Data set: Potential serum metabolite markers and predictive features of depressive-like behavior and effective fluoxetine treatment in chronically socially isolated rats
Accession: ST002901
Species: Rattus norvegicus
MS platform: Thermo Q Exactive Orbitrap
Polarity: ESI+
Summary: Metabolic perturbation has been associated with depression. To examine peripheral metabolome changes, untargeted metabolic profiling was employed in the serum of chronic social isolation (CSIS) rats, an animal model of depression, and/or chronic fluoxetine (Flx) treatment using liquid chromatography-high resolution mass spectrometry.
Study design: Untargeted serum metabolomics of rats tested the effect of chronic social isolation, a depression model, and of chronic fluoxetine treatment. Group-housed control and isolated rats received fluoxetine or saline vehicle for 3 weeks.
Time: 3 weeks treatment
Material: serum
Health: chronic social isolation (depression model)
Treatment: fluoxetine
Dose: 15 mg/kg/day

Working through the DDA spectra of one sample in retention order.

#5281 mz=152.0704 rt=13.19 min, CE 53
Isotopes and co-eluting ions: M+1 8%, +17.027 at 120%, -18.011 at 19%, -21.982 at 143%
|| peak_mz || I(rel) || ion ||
|| 91.9516 || 211 ||  ||
|| 92.9230 || 168 ||  ||
|| 95.0493 || 222 || C6H7O+ loss of C2H3NO ||
|| 106.0653 || 257 || C7H8N+ loss of CH2O2 ||
|| 132.0642 || 193 ||  ||
|| 134.0607 || 999 || C8H8NO+ loss of H2O ||
|| 152.0710 || 351 || C8H10NO2+ (precursor) ||
Assignment: C8H10NO2+; most likely C8H9NO2 as [M+H]+. No structure assigned.
Structure candidates for C8H9NO2 [M+H]+, most likely first: N-Methylanthranilic Acid, CNc1ccccc1C(=O)O: 0.30 | 2-Amino-3-methylbenzoic acid, Cc1cccc(C(=O)O)c1N: 0.06 | other: 0.64

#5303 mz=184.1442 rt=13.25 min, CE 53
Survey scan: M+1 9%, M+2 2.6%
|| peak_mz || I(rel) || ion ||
|| 58.0656 || 55 || C3H8N+ loss of C6H10N2O ||
|| 72.0446 || 168 || C3H6NO+ loss of C6H12N2 ||
|| 82.0656 || 115 || C5H8N+ loss of C4H10N2O ||
|| 84.0813 || 44 || C5H10N+ loss of C4H8N2O ||
|| 91.9501 || 50 ||  ||
|| 97.0763 || 187 || C5H9N2+ loss of C4H9NO ||
|| 112.0999 || 169 ||  ||
|| 113.1077 || 113 || C6H13N2+ loss of C3H5NO ||
|| 125.1082 || 185 || C7H13N2+ loss of C2H5NO ||
|| 184.1452 || 999 || C9H18N3O+ (precursor) ||
Assignment: Ion formula C9H18N3O+; adduct and structure open.

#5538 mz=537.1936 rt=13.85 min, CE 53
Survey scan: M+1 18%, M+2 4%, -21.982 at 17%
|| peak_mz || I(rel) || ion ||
|| 56.0500 || 74 || C3H6N+ ||
|| 58.0657 || 41 || C3H8N+ ||
|| 60.0812 || 350 || C3H10N+ ||
|| 71.0732 || 454 ||  ||
|| 86.0967 || 478 || C5H12N+ ||
|| 104.1074 || 885 || C5H14NO+ ||
|| 221.0194 || 738 ||  ||
|| 280.0913 || 179 ||  ||
|| 412.4984 || 41 ||  ||
|| 537.1970 || 999 || C16H40N2NaO12P2+ (precursor) ||
Assignment: Ion formula C16H40N2NaO12P2+; adduct and structure open. Likely class: Glycerophospholipids.
Structure candidates for C8H20NO6P [2M+Na]+, most likely first: Glycero-3-phosphocholine, C[N+](C)(C)CCOP(=O)([O-])OCC(O)CO: 0.30 | other: 0.70

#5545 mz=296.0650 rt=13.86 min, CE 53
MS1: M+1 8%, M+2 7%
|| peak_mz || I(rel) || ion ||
|| 56.0499 || 202 || C3H6N+ ||
|| 71.0732 || 415 ||  ||
|| 74.0722 || 246 ||  ||
|| 86.0965 || 440 || C5H12N+ ||
|| 104.1073 || 675 || C5H14NO+ choline ||
|| 296.0667 || 999 || C8H20KNO6P+ (precursor) ||
Assignment: Best structure, with high confidence: Glycero-3-phosphocholine, C[N+](C)(C)CCOP(=O)([O-])OCC(O)CO (C8H20NO6P, [M+K]+).
Structure candidates for C8H20NO6P [M+K]+, most likely first: Glycero-3-phosphocholine, C[N+](C)(C)CCOP(=O)([O-])OCC(O)CO: 0.93 | other: 0.07

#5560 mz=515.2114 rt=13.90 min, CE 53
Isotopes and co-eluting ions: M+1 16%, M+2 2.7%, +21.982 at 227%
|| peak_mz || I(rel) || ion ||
|| 58.0656 || 79 || C3H8N+ ||
|| 60.0812 || 410 || C3H10N+ ||
|| 71.0733 || 415 ||  ||
|| 86.0967 || 609 || C5H12N+ ||
|| 98.9845 || 580 || H4O4P+ ||
|| 104.1073 || 999 || C5H14NO+ ||
|| 125.0002 || 420 || C2H6O4P+ ||
|| 184.0740 || 134 || C5H15NO4P+ ||
|| 258.1107 || 110 || C8H21NO6P+ ||
|| 515.2149 || 420 || C16H41N2O12P2+ (precursor) ||
Assignment: Ion formula C16H41N2O12P2+; adduct and structure open. Likely class: Glycerophospholipids.
Structure candidates for C8H20NO6P [2M+H]+, most likely first: Glycero-3-phosphocholine, C[N+](C)(C)CCOP(=O)([O-])OCC(O)CO: 0.30 | other: 0.70

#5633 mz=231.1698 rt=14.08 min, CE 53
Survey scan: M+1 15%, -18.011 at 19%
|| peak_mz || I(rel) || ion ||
|| 58.0655 || 60 || C3H8N+ loss of C8H15NO3 ||
|| 70.0654 || 999 || C4H8N+ loss of C7H15NO3 ||
|| 91.9521 || 61 ||  ||
|| 116.0711 || 144 || C5H10NO2+ loss of C6H13NO ||
|| 173.1293 || 161 || C8H17N2O2+ loss of C3H6O ||
|| 231.1711 || 115 || C11H23N2O3+ (precursor) ||
Assignment: Ion formula C11H23N2O3+; adduct and structure open.

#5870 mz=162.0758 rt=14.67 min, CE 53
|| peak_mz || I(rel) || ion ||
|| 58.0656 || 311 || C3H8N+ loss of C3H4O4 ||
|| 60.0812 || 999 || C3H10N+ loss of C3H2O4 ||
|| 72.0449 || 443 || C3H6NO+ loss of C3H6O3 ||
|| 84.0448 || 254 || C4H6NO+ loss of C2H6O3 ||
|| 85.0286 || 442 || C4H5O2+ loss of C2H7NO2 ||
|| 102.0919 || 343 ||  ||
|| 103.0394 || 815 || C4H7O3+ loss of C2H5NO ||
|| 123.0450 || 257 ||  ||
|| 135.0474 || 282 ||  ||
|| 144.0651 || 303 || C6H10NO3+ loss of H2O ||
Assignment: Ion formula C6H12NO4+; adduct and structure open.
Structure candidates for C6H13NO5 [M+H-H2O]+, most likely first: Glucosamine, NC1C(O)OC(CO)C(O)C1O: 0.14 | 2-amino-6-(hydroxymethyl)oxane-3,4,5-triol, NC1OC(CO)C(O)C(O)C1O: 0.11 | 3-amino-3-deoxy-glucopyranose, NC1C(O)C(O)OC(CO)C1O: 0.07 | other: 0.68

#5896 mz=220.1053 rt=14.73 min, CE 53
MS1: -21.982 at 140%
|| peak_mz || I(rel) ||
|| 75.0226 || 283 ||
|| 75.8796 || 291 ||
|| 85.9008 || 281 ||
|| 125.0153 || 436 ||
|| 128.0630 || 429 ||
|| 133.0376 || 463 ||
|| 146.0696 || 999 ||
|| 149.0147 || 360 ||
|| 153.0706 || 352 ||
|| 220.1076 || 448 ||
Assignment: Not annotated.

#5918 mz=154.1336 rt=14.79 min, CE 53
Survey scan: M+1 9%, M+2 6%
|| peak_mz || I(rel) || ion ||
|| 60.0814 || 196 || C3H10N+ loss of C5H6N2 ||
|| 68.0499 || 327 || C4H6N+ loss of C4H10N2 ||
|| 72.9760 || 88 ||  ||
|| 74.0887 || 74 ||  ||
|| 95.0606 || 999 || C5H7N2+ loss of C3H9N ||
|| 154.1343 || 592 || C8H16N3+ (precursor) ||
Assignment: Ion formula C8H16N3+; adduct and structure open. May be an in-source fragment.

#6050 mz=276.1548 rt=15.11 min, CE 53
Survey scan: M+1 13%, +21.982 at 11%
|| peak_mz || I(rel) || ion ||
|| 56.0500 || 270 || C3H6N+ ||
|| 78.9595 || 90 ||  ||
|| 84.0446 || 306 || C4H6NO+ loss of C7H16N2O4 ||
|| 84.0811 || 999 || C5H10N+ loss of C6H12N2O5 ||
|| 102.9298 || 99 ||  ||
|| 159.8560 || 107 ||  ||
|| 206.0264 || 110 ||  ||
Assignment: C11H22N3O5+; most likely C11H21N3O5 as [M+H]+. No structure assigned. Likely class: Carboxylic acids and derivatives.
Structure candidates for C11H21N3O5 [M+H]+, most likely first: gamma-Glutamyllysine, NCCCCC(NC(=O)CCC(N)C(=O)O)C(=O)O: 0.18 | lysylglutamic acid, NCCCCC(N)C(=O)NC(CCC(=O)O)C(=O)O: 0.10 | H-Glu-Lys-OH, NCCCCC(NC(=O)C(N)CCC(=O)O)C(=O)O: 0.04 | NC(CCCCNC(=O)CCC(N)C(=O)O)C(=O)O: 0.04 | other: 0.64

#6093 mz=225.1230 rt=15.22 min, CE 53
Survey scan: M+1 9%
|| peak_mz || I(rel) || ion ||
|| 56.0500 || 232 || C3H6N+ loss of C8H11NO3 ||
|| 67.0546 || 81 || C5H7+ loss of C6H10N2O3 ||
|| 72.9375 || 62 ||  ||
|| 84.0811 || 999 || C5H10N+ loss of C6H7NO3 ||
|| 87.9696 || 63 ||  ||
|| 96.0447 || 200 || C5H6NO+ loss of C6H11NO2 ||
|| 125.0157 || 92 ||  ||
|| 126.0193 || 119 || C5H4NO3+ loss of C6H13N ||
|| 130.0865 || 104 || C6H12NO2+ loss of C5H5NO ||
|| 225.1241 || 88 || C11H17N2O3+ (precursor) ||
Assignment: Ion formula C11H17N2O3+; adduct and structure open. Likely class: Carboxylic acids and derivatives.
Structure candidates, most likely first: 2-amino-6-(3-hydroxypyridin-1-ium-1-yl)hexanoic acid, NC(CCCC[n+]1cccc(O)c1)C(=O)O as [M]+: 0.22 | NC(CCCCn1ccc(=O)cc1)C(=O)O as [M+H]+ (in silico): 0.06 | other: 0.72

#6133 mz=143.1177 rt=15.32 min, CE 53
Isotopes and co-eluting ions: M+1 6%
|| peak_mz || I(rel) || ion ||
|| 57.0551 || 121 ||  ||
|| 57.0704 || 233 || C4H9+ loss of C3H6N2O ||
|| 59.0608 || 238 || C2H7N2+ loss of C5H8O ||
|| 67.0546 || 357 || C5H7+ loss of C2H8N2O ||
|| 84.0811 || 443 || C5H10N+ loss of C2H5NO ||
|| 85.0650 || 372 || C5H9O+ loss of C2H6N2 ||
|| 143.1187 || 999 || C7H15N2O+ (precursor) ||
Assignment: Ion formula C7H15N2O+; adduct and structure open.
